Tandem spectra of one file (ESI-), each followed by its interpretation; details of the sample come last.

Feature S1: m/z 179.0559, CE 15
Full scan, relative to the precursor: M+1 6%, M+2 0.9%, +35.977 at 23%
70.039 (205) | 83.015 (133) C4H3O2- (C2H8O4 lost) |
85.030 (999) C4H5O2- (C2H6O4 lost) | 89.024 (289) C3H5O3- (C3H6O3 lost) |
101.024 (155) C4H5O3- (C2H6O3 lost) | 131.035 (955) C5H7O4- (CH4O2 lost) |
143.035 (222) C6H7O4- (2 H2O lost) | 161.043 (400) |
179.053 (335) | 179.057 (265) C6H11O6- (precursor)
-> Composition C6H11O6-; not identified further. Estimated probability 1.00. Retention time: 0.7 min.

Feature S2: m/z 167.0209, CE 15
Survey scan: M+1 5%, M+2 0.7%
69.009 (50) C2HN2O- (C3H2N2O2 lost) | 96.017 (85) |
96.021 (344) C3H2N3O- (C2HNO2 lost) | 96.959 (64) |
109.022 (131) | 123.030 (134) |
124.016 (999) C4H2N3O2- (HNCO lost) | 167.021 (696) C5H3N4O3- (precursor)
-> [M-H]- of C5H4N4O3: Uric acid, O=c1[nH]c(=O)c2[nH]c(O)nc2[nH]1. Likely class: Imidazopyrimidines. Estimated probability 0.90. Retention time: 0.9 min.
Candidates for C5H4N4O3 [M-H]-, with the chance of each: Uric acid, O=c1[nH]c(=O)c2[nH]c(O)nc2[nH]1: 0.90 | none of these: 0.10

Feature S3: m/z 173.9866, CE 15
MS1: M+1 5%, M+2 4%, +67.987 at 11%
66.000 (67) | 94.030 (999) C5H4NO- (SO3 lost) |
96.961 (54) HO4S- (C5H3N lost) | 110.847 (43)
-> Ion C5H4NO4S-, likely [M-H]- of C5H5NO4S; structure open. Estimated probability 0.90. Retention time: 0.9 min.

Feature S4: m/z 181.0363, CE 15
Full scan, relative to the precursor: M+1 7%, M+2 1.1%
110.036 (80) C4H4N3O- (C2HNO2 lost) | 117.057 (64) |
122.019 (62) | 122.023 (96) |
129.911 (83) | 131.135 (80) |
136.042 (80) | 138.031 (629) C5H4N3O2- (HNCO lost) |
139.034 (64) | 181.038 (999) C6H5N4O3- (precursor)
-> Composition C6H5N4O3-; not identified further. Estimated probability 0.97. Retention time: 1.7 min.

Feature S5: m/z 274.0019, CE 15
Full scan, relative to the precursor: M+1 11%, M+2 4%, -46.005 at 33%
93.035 (156) C6H5O- | 121.029 (21) C7H5O2- |
124.008 (25) | 132.043 (25) |
150.056 (999) C8H8NO2- | 151.059 (121) |
194.045 (286) C9H8NO4- (piece *Oc1cccc(C(=O)NCC(=O)O)c1) | 195.048 (32) |
274.002 (92) C9H8NO7S- (precursor)
-> [M-H]-, C9H9NO7S, O=C(O)CNC(=O)c1cccc(OS(=O)(=O)O)c1, 4-Hydroxyhippuric acid sulfate [level 2]. Class: Carboxylic acids and derivatives. Retention time: 1.8 min.

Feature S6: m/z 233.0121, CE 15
105.034 (96) C7H5O- | 107.050 (116) C7H7O- |
109.030 (260) C6H5O2- | 120.022 (585) |
135.045 (999) C8H7O2- (H2O4S lost) | 136.048 (104) |
138.032 (578) | 153.019 (167) C7H5O4- (CH4O2S lost) |
153.056 (725) C8H9O3- (SO3 lost) | 233.012 (129) C8H9O6S- (precursor)
-> Ion C8H9O6S-, likely [M-H]- of C8H10O6S; structure open. Likely class: Organic sulfuric acids and derivatives. Estimated probability 0.98. Retention time: 1.9 min.
Candidates for C8H10O6S [M-H]-, with the chance of each: vanillyl alcohol 4-sulfate, COc1cc(CO)ccc1OS(=O)(=O)O: 0.47 | none of these: 0.53

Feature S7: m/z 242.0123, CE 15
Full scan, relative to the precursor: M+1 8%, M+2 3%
119.050 (42) C8H7O- | 134.061 (55) C8H8NO- |
146.025 (43) | 147.033 (393) |
148.036 (40) | 161.048 (22) |
162.056 (999) C9H8NO2- (SO3 lost) | 163.059 (90) |
242.012 (82) C9H8NO5S- (precursor)
-> Ion C9H8NO5S-, likely [M-H]- of C9H9NO5S; structure open. Likely class: Organic sulfuric acids and derivatives. Estimated probability 0.98. Retention time: 2.0 min.
Candidates for C9H9NO5S [M-H]-, with the chance of each: CC1C(=O)Nc2ccc(OS(=O)(=O)O)cc21 (in silico): 0.13 | 1-methyl-5,6-dioxo-2,3-dihydroindole-2-sulfonic acid, CN1C2=CC(=O)C(=O)C=C2CC1S(=O)(=O)O: 0.07 | none of these: 0.80

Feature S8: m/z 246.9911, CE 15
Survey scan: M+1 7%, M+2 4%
108.022 (397) | 109.025 (31) |
122.037 (22) | 123.045 (482) C7H7O2- |
124.048 (45) | 152.011 (999) |
153.015 (78) | 167.035 (482) C8H7O4- (SO3 lost) |
168.038 (40)
-> Ion C8H7O7S-, likely [M-H]- of C8H8O7S; structure open. Likely class: Benzene and substituted derivatives. Estimated probability 0.98. Retention time: 2.0 min.
Candidates for C8H8O7S [M-H]-, with the chance of each: vanillic acid sulfateacid lactone, COc1cc(C(=O)O)ccc1OS(=O)(=O)O: 0.19 | 4-methoxy-3-(sulfooxy)benzoic acid, COc1ccc(C(=O)O)cc1OS(=O)(=O)O: 0.16 | none of these: 0.65

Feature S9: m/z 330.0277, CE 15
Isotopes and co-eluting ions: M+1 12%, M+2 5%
100.004 (242) C3H2NO3- | 132.021 (58) |
134.037 (999) | 135.040 (111) |
149.061 (648) C9H9O2- | 150.064 (68) |
160.017 (111) | 175.040 (124) C10H7O3- |
250.073 (132) C12H12NO5- (SO3 lost) | 252.086 (54)
-> Ion C12H12NO8S-, likely [M-H]- of C12H13NO8S; structure open. Likely class: Carboxylic acids and derivatives. Estimated probability 0.97. Retention time: 2.1 min.

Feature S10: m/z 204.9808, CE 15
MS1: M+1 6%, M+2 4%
79.018 (72) C5H3O- | 81.035 (46) C5H5O- |
82.030 (61) | 93.036 (38) |
97.030 (42) C5H5O2- | 107.014 (37) |
124.041 (209) | 125.024 (999) C6H5O3- (SO3 lost) |
126.029 (80) | 148.016 (32)
-> Ion C6H5O6S-, likely [M-H]- of C6H6O6S; structure open. Likely class: Organic sulfuric acids and derivatives. Estimated probability 0.92. Retention time: 2.1 min.
Candidates for C6H6O6S [M-H]-, with the chance of each: Pyrogallol-2-O-sulfate, O=S(=O)(O)Oc1c(O)cccc1O: 0.06 | 4-hydroxycatechol sulfate, O=S(=O)(O)Oc1cc(O)ccc1O: 0.06 | Pyrogallol-1-O-sulphate, O=S(=O)(O)Oc1cccc(O)c1O: 0.04 | (3,4-dihydroxyphenyl) hydrogen sulfate, O=S(=O)(O)Oc1ccc(O)c(O)c1 (in silico): 0.04 | none of these: 0.80

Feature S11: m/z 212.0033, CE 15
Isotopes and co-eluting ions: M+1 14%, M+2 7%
77.040 (59) C6H5- | 79.957 (181) |
80.965 (75) HO3S- | 92.051 (22) |
104.051 (66) C7H6N- | 132.046 (999) C8H6NO- (SO3 lost) |
133.049 (103) | 212.002 (421) C8H6NO4S- (precursor)
-> Composition C8H6NO4S-; not identified further. Estimated probability 0.99. Retention time: 2.3 min.

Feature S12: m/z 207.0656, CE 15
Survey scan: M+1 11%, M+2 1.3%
122.036 (218) | 125.024 (179) C6H5O3- (C5H6O lost) |
131.035 (290) C5H7O4- (C6H4 lost) | 132.045 (636) |
135.045 (301) C8H7O2- (C3H4O2 lost) | 162.092 (206) |
163.076 (999) C10H11O2- (CO2 lost) | 174.033 (212) |
189.055 (296) C11H9O3- (H2O lost) | 207.064 (179) C11H11O4- (precursor)
-> Composition C11H11O4-; not identified further. Possibly formed in the source. Estimated probability 0.91. Retention time: 2.5 min.

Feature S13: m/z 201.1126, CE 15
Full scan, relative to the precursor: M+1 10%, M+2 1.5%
95.052 (23) | 108.020 (34) |
121.102 (20) | 122.037 (230) |
123.045 (999) C7H7O2- (C3H10O2 lost) | 124.048 (48) |
173.024 (32)
-> Composition C10H17O4-; not identified further. Estimated probability 0.97. Retention time: 2.7 min.

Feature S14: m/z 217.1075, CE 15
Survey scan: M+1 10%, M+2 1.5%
96.961 (275) | 107.051 (503) C7H7O- |
122.055 (136) | 151.040 (189) C8H7O3- (C2H10O2 lost) |
155.106 (510) | 157.087 (999) C8H13O3- (C2H4O2 lost) |
158.092 (125) | 175.026 (128) |
175.114 (125) | 217.108 (103) C10H17O5- (precursor)
-> Composition C10H17O5-; not identified further. Estimated probability 0.96. Retention time: 2.8 min.

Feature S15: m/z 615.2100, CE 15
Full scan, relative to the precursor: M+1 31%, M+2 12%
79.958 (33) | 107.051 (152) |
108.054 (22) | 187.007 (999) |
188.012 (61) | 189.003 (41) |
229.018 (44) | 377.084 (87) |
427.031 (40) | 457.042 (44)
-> No confident match or formula. Retention time: 2.9 min.

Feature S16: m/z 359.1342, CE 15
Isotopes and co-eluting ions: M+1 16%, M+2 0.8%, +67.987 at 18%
85.028 (244) | 113.026 (360) |
125.096 (114) | 150.090 (188) |
161.072 (147) | 183.103 (709) C10H15O3- |
185.119 (999) C10H17O3- | 193.037 (112) C6H9O7- |
207.065 (174) C11H11O4- | 217.126 (123)
-> Composition C16H23O9-; not identified further. Estimated probability 0.93. Retention time: 3.1 min.

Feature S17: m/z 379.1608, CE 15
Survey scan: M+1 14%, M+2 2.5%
85.030 (69) C4H5O2- | 87.009 (34) C3H3O3- |
113.025 (131) C5H5O3- | 185.119 (254) C10H17O3- |
186.122 (37) | 193.035 (45) C6H9O7- |
203.129 (219) C10H19O4- | 204.133 (35) |
361.150 (41) C16H25O9- (H2O lost) | 379.161 (999) C16H27O10- (precursor)
-> Ion C16H27O10-, likely [M-H]- of C16H28O10; structure open. Estimated probability 0.94. Retention time: 3.1 min.

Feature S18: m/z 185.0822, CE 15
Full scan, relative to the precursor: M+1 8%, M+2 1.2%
81.037 (37) | 86.994 (33) |
95.050 (167) C6H7O- (C3H6O3 lost) | 107.050 (999) C7H7O- (C2H6O3 lost) |
108.053 (102) | 121.066 (79) C8H9O- (CH2O2 + H2O lost) |
123.082 (642) C8H11O- (CH2O3 lost) | 141.092 (294) C8H13O2- (CO2 lost) |
154.987 (39) | 185.082 (69) C9H13O4- (precursor)
-> Ion C9H13O4-, likely [M-H]- of C9H14O4; structure open. Estimated probability 0.91. Retention time: 3.2 min.
Candidates for C9H14O4 [M-H]-, with the chance of each: 1,1-Cyclopentanediacetic acid, O=C(O)CC1(CC(=O)O)CCCC1: 0.06 | 2-[3-(carboxymethyl)cyclopentyl]acetic acid, O=C(O)CC1CCC(CC(=O)O)C1: 0.04 | none of these: 0.90

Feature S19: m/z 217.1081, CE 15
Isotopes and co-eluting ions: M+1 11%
122.038 (89) | 137.097 (90) C9H13O- (CH4O4 lost) |
155.108 (455) C9H15O2- (CH2O3 lost) | 155.151 (53) |
156.109 (82) | 171.102 (999) C9H15O3- (CH2O2 lost) |
172.106 (121) | 173.111 (77) |
173.118 (44) C9H17O3- (CO2 lost) | 217.109 (232) C10H17O5- (precursor)
-> Composition C10H17O5-; not identified further. Estimated probability 1.00. Retention time: 3.2 min.

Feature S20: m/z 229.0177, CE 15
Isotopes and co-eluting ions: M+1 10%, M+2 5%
105.072 (92) C8H9- | 106.042 (24) |
107.050 (142) C7H7O- | 108.055 (23) |
149.061 (999) C9H9O2- (SO3 lost) | 150.058 (34) |
150.063 (129) | 229.016 (44) C9H9O5S- (precursor)
-> Ion C9H9O5S-, likely [M-H]- of C9H10O5S; structure open. Likely class: Organic sulfuric acids and derivatives. Estimated probability 0.97. Retention time: 3.2 min.
Candidates for C9H10O5S [M-H]-, with the chance of each: CC=Cc1cc(O)cc(OS(=O)(=O)O)c1 (in silico): 0.14 | none of these: 0.86

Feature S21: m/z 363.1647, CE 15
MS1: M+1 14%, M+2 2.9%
75.009 (17) C2H3O3- | 85.030 (42) C4H5O2- |
95.014 (17) C5H3O2- | 113.025 (82) C5H5O3- |
127.076 (28) C7H11O2- | 135.082 (20) C9H11O- |
153.093 (49) C9H13O2- | 157.014 (18) C6H5O5- |
187.133 (130) C10H19O3- | 363.165 (999) C16H27O9- (precursor)
-> Ion C16H27O9-, likely [M-H]- of C16H28O9; structure open. Estimated probability 0.98. Retention time: 3.4 min.

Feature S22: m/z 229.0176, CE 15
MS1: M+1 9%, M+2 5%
134.037 (999) | 135.041 (112) |
149.061 (358) C9H9O2- (SO3 lost) | 150.063 (79) |
171.109 (23) | 229.019 (35) C9H9O5S- (precursor)
-> Ion C9H9O5S-, likely [M-H]- of C9H10O5S; structure open. Likely class: Organic sulfuric acids and derivatives. Estimated probability 0.98. Retention time: 3.9 min.
Candidates for C9H10O5S [M-H]-, with the chance of each: 4-vinylguaiacol sulfate, C=Cc1ccc(OS(=O)(=O)O)c(OC)c1: 0.46 | none of these: 0.54

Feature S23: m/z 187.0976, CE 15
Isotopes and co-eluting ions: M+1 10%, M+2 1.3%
80.027 (34) | 95.049 (60) C6H7O- (C3H8O3 lost) |
97.066 (320) C6H9O- (C3H6O3 lost) | 107.051 (187) |
123.082 (257) C8H11O- (CH2O2 + H2O lost) | 124.087 (48) |
125.098 (999) C8H13O- (CH2O3 lost) | 126.012 (36) |
126.102 (47) | 187.096 (127) C9H15O4- (precursor)
-> Formula C9H16O4, ion [M-H]-. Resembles Azelaic acid (O=C(O)CCCCCCCC(=O)O) but not peak for peak; possibly an isomer. Shorthand FA 9:1;O2. Compound class: Lipids and lipid-like molecules / Fatty Acyls. Retention time: 4.3 min.

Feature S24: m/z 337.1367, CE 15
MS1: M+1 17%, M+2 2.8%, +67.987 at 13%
109.041 (239) C5H5N2O- | 127.051 (501) C5H7N2O2- |
140.108 (148) C8H14NO- | 145.062 (874) C5H9N2O3- |
175.075 (107) | 207.151 (607) C12H19N2O- |
215.071 (563) | 251.141 (202) C13H19N2O3- (CH3NaO3 lost) |
269.149 (999) | 270.154 (307)
-> Ion C14H22N2NaO6-, likely [M-H+HCOONa]- of C13H22N2O4; structure open. Likely class: Carboxylic acids and derivatives. Another ion of the same compound would help confirm this. Estimated probability 0.90. Retention time: 4.4 min.

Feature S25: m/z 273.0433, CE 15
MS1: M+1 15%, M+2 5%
135.045 (464) C8H7O2- | 136.048 (29) |
163.040 (999) C9H7O3- | 164.044 (101) |
178.063 (325) | 179.067 (27) |
193.087 (148) C11H13O3- (SO3 lost) | 195.051 (42)
-> Ion C11H13O6S-, likely [M-H]- of C11H14O6S; structure open. Likely class: Organic sulfuric acids and derivatives. Estimated probability 0.98. Retention time: 4.7 min.
Candidates for C11H14O6S [M-H]-, with the chance of each: (2,6-dimethoxy-4-prop-2-enylphenyl) hydrogen sulfate, C=CCc1cc(OC)c(OS(=O)(=O)O)c(OC)c1: 0.30 | none of these: 0.70

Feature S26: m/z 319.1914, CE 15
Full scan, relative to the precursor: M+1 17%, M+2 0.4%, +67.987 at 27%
144.893 (12) | 176.828 (14) |
179.145 (11) C12H19O- | 257.154 (12) C17H21O2- (C2H6O2 lost) |
273.186 (39) C18H25O2- (CH2O2 lost) | 274.189 (17) |
275.203 (89) C18H27O2- (CO2 lost) | 276.208 (15) |
305.686 (10) | 319.192 (999) C19H27O4- (precursor)
-> Composition C19H27O4-; not identified further. Estimated probability 0.93. Retention time: 4.8 min.

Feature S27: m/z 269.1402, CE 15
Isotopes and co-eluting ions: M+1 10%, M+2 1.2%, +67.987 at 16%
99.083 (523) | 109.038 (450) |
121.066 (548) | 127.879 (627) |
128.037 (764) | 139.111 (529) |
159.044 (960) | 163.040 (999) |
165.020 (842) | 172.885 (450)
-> Not annotated. Retention time: 4.8 min.

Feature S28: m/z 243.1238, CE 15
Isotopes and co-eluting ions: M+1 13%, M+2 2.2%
99.081 (45) C6H11O- | 125.061 (40) |
143.072 (273) C7H11O3- | 165.092 (127) C10H13O2- (C2H6O3 lost) |
166.098 (40) | 181.123 (58) C11H17O2- (CH2O3 lost) |
183.102 (41) C10H15O3- (C2H4O2 lost) | 199.134 (999) C11H19O3- (CO2 lost) |
200.136 (132) | 243.126 (39) C12H19O5- (precursor)
-> Ion C12H19O5-, likely [M-H]- of C12H20O5; structure open. Estimated probability 0.94. Retention time: 5.1 min.
Candidates for C12H20O5 [M-H]-, with the chance of each: 6-[5-(carboxymethyl)oxolan-2-yl]hexanoic acid, O=C(O)CCCCCC1CCC(CC(=O)O)O1: 0.30 | none of these: 0.70

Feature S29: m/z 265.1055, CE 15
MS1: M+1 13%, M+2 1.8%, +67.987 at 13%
97.065 (47) | 121.063 (87) C6H10NaO- |
151.111 (64) C8H16NaO- | 165.053 (999) C7H10NaO3- |
166.056 (109) | 173.966 (56) |
205.085 (62) C10H14NaO3- (C2H4O2 lost) | 219.100 (218) C11H16NaO3- (CH2O2 lost) |
220.104 (49) | 265.106 (211) C12H18NaO5- (precursor)
-> Composition C12H18NaO5-; not identified further. Another ion of the same compound would help confirm this. Estimated probability 0.98. Retention time: 5.2 min.

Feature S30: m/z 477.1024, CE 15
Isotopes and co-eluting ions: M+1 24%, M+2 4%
113.024 (155) C5H5O3- | 200.047 (149) |
242.057 (194) | 286.047 (111) |
301.072 (999) C16H13O6- | 301.105 (125) |
302.074 (244) | 303.078 (99) |
345.152 (98) | 477.102 (538) C22H21O12- (precursor)
-> Ion C22H21O12-, likely [M-H]- of C22H22O12; structure open. Estimated probability 0.90. Retention time: 5.2 min.
Candidates for C22H22O12 [M-H]-, with the chance of each: Hesperetin 7-O-glucuronide, COc1ccc(C2CC(=O)c3c(O)cc(OC4OC(C(=O)O)C(O)C(O)C4O)cc3O2)cc1O: 0.10 | none of these: 0.90

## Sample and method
Instrument: Waters SYNAPT G2-S
